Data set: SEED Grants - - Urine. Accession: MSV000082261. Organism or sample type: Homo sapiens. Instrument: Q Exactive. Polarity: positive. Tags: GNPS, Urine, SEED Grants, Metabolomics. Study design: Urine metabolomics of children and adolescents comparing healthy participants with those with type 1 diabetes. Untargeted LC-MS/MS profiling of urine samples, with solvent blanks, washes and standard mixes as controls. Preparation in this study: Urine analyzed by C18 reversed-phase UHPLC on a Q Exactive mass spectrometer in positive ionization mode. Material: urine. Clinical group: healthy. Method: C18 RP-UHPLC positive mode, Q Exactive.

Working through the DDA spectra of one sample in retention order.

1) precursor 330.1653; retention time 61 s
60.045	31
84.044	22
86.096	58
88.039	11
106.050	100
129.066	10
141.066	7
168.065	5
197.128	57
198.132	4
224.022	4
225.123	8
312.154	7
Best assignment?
Assigned ions: 106.050 C3H8NO3+, 86.096 C5H12N+. The ion is C14H24N3O6+. Class: Carboxylic acids and derivatives. Confidence 1.00.
Chance of each structure: 12% Glu-Leu-Ser, CC(C)CC(NC(=O)C(N)CCC(=O)O)C(=O)NC(CO)C(=O)O as [M+H-H2O]+ | 7% CC(C)CC(NC(=O)C1CCC(=O)N1)C(=O)NC(CO)C(=O)O as [M+H]+ (in silico) | 4% Glu-Ile-Ser, CCC(C)C(NC(=O)C(N)CCC(=O)O)C(=O)NC(CO)C(=O)O as [M+H-H2O]+ | 77% something else

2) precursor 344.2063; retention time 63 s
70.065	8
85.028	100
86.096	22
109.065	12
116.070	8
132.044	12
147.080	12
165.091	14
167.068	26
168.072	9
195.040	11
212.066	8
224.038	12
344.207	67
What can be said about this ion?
Lipid: CAR 10:2;O2 (C17H29NO6, [M+H]+).

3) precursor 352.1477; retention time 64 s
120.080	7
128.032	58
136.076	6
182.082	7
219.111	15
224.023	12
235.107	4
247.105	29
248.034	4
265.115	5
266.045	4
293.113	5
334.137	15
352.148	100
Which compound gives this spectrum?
Fragment formulas: 334.137 C14H21N3NaO5+, 247.105 C11H16N2NaO3+, 219.111 C10H16N2NaO2+, 182.082 C9H12NO3+, 128.032 C3H7NNaO3+, 120.080 C8H10N+. C14H23N3NaO6+; most likely C14H23N3O6 as [M+Na]+. No structure assigned. Confidence 0.93.

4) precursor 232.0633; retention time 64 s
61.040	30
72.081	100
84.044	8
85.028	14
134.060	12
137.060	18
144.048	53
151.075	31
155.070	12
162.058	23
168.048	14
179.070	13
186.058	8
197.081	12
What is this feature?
Peaks explained: 168.048 C8H10NOS+, 162.058 C6H12NO2S+, 151.075 C9H11O2+, 144.048 C6H10NOS+, 137.060 C8H9O2+, 72.081 C4H10N+. The ion is C9H14NO4S+. Confidence 0.93.
Chance of each structure for C9H15NO5S [M+H-H2O]+: 7% CC(=O)NC(CSCC(C)C(=O)O)C(=O)O | 3% CC(=O)NC(CSCCCC(=O)O)C(=O)O (in silico) | 90% something else

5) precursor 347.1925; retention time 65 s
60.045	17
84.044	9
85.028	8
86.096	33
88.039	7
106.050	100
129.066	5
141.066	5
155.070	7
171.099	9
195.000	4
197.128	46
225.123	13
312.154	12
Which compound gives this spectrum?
C14H27N4O6+; most likely C14H23N3O6 as [M+NH4]+. No structure assigned. Confidence 0.99.
Chance of each structure: 5% Gln-Ile-Ser, CCC(C)C(NC(=O)C(N)CCC(N)=O)C(=O)NC(CO)C(=O)O as [M+H]+ | 5% Gln-Leu-Ser, CC(C)CC(NC(=O)C(N)CCC(N)=O)C(=O)NC(CO)C(=O)O as [M+H]+ | 4% CC(C)CC(NC(=O)C1CCC(=O)N1)C(=O)NC(CO)C(=O)O as [M+NH4]+ (in silico) | 86% something else

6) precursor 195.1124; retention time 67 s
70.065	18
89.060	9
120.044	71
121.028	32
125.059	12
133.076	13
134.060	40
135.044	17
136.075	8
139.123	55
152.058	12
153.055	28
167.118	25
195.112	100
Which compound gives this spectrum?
Assigned ions: 139.123 C8H15N2+, 134.060 C8H8NO+, 121.028 C7H5O2+, 120.044 C7H6NO+. The ion is C10H15N2O2+. Confidence 0.99.

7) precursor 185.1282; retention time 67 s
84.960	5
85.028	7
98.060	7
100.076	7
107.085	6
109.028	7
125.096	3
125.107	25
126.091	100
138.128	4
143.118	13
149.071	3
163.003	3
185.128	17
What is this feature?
Fragments: 143.118 C7H15N2O+, 126.091 C7H12NO+, 125.107 C7H13N2+, 100.076 C5H10NO+, 98.060 C5H8NO+, 85.028 C4H5O2+. The ion is C9H17N2O2+. Confidence 0.93.

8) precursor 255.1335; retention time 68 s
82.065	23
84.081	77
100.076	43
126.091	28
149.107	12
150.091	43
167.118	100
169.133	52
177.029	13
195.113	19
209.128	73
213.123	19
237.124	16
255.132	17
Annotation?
Peaks explained: 167.118 C9H15N2O+, 84.081 C5H10N+. C12H19N2O4+; most likely C12H18N2O4 as [M+H]+. No structure assigned. Confidence 0.80.
Chance of each structure for C12H18N2O4 [M+H]+: 10% CC#CC(=O)NCCCCC(NC(C)=O)C(=O)O (in silico) | 7% 2-acetamido-6-(5-oxo-2H-pyrrol-1-yl)hexanoic acid, CC(=O)NC(CCCCN1CC=CC1=O)C(=O)O | 83% something else

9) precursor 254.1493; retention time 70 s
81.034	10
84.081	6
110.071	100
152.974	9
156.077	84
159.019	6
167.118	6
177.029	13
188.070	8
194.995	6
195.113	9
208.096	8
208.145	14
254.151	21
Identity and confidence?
The precursor loses CH2O2 (formic acid (or H2O + CO)) to 208.145. Characteristic ions: 110.071 histidine immonium. [M+H]+ of C12H19N3O3; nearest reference C(C)CCCC(=O)NC(Cc1c[nH]cn1)C(=O)O, or a close isomer.

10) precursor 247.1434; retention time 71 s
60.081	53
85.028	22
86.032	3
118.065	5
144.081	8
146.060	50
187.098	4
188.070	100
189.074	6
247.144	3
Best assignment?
Fragment formulas: 188.070 C11H10NO2+, 146.060 C9H8NO+, 60.081 C3H10N+. Level 2: Hypaphorine | C14H18N2O2 | [M+H]+ | c1cccc2c(CC(C(=O)[O-])[N+](C)(C)C)c[nH]c12

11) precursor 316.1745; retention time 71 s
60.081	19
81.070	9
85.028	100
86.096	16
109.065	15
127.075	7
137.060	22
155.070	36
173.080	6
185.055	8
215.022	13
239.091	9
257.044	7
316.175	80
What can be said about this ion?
Assigned ions: 155.070 C8H11O3+, 137.060 C8H9O2+, 85.028 C4H5O2+, 60.081 C3H10N+. Lipid: CAR 8:2;O2 (C15H25NO6, [M+H]+).

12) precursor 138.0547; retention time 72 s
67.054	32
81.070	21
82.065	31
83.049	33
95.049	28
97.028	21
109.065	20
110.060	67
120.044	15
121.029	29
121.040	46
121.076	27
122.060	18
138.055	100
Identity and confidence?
Fragments: 110.060 C6H8NO+, 83.049 C5H7O+, 67.054 C5H7+. The ion is C7H8NO2+. Confidence 0.98.

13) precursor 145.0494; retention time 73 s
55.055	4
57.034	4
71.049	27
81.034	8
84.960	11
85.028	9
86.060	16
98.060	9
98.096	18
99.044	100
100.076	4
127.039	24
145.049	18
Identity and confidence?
Fragment formulas: 127.039 C6H7O3+, 99.044 C5H7O2+, 85.028 C4H5O2+, 71.049 C4H7O+. The ion is C6H9O4+. Confidence 1.00.

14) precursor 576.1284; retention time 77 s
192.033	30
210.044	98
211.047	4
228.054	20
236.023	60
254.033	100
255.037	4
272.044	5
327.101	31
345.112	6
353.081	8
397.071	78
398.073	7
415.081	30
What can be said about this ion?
Unknown.

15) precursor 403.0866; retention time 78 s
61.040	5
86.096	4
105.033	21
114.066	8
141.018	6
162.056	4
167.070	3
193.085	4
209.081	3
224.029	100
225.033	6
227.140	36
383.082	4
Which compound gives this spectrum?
Not annotated.

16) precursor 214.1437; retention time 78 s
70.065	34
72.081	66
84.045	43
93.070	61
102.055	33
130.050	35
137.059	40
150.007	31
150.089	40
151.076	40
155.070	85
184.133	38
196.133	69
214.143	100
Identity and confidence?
Peaks explained: 196.133 C11H18NO2+, 155.070 C8H11O3+. The ion is C11H20NO3+. Confidence 0.99.

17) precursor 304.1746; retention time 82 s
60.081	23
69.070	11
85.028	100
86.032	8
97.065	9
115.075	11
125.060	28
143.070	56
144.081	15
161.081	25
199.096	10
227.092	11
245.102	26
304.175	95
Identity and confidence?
Peaks explained: 143.070 C7H11O3+, 85.028 C4H5O2+. Level 3: CAR 7:1;O2 | C14H25NO6 | [M+H]+.

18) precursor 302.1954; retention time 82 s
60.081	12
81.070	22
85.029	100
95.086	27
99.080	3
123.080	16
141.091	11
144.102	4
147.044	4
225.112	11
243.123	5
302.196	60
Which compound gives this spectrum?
Fragments: 123.080 C8H11O+, 95.086 C7H11+, 85.029 C4H5O2+, 81.070 C6H9+. Fragments are those of a acylcarnitine. Mass fits CAR 8:1;O, C15H27NO5, as [M+H]+. Only the carbons, unsaturation and extra oxygens of the chain are known.

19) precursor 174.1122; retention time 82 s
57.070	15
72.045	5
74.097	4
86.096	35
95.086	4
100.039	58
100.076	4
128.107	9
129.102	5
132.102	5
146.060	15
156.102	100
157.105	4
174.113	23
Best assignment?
Fragment formulas: 156.102 C8H14NO2+, 100.039 C4H6NO2+, 86.096 C5H12N+, 57.070 C4H9+. C8H16NO3+; most likely C8H15NO3 as [M+H]+. No structure assigned. Confidence 0.96.
Chance of each structure for C8H15NO3 [M+H]+: 10% 4-(butylamino)-4-oxobutanoic acid, CCCCNC(=O)CCC(=O)O | 90% something else

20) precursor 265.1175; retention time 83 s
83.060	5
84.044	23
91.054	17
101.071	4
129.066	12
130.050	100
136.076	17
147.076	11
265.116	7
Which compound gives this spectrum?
Fragments: 136.076 C8H10NO+, 130.050 C5H8NO3+, 84.044 C4H6NO+. Phenylacetylglutamine, C13H16N2O4, [M+H]+, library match (level 2). SMILES NC(=O)CCC(NC(=O)Cc1ccccc1)C(=O)O. Belongs to Carboxylic acids and derivatives.
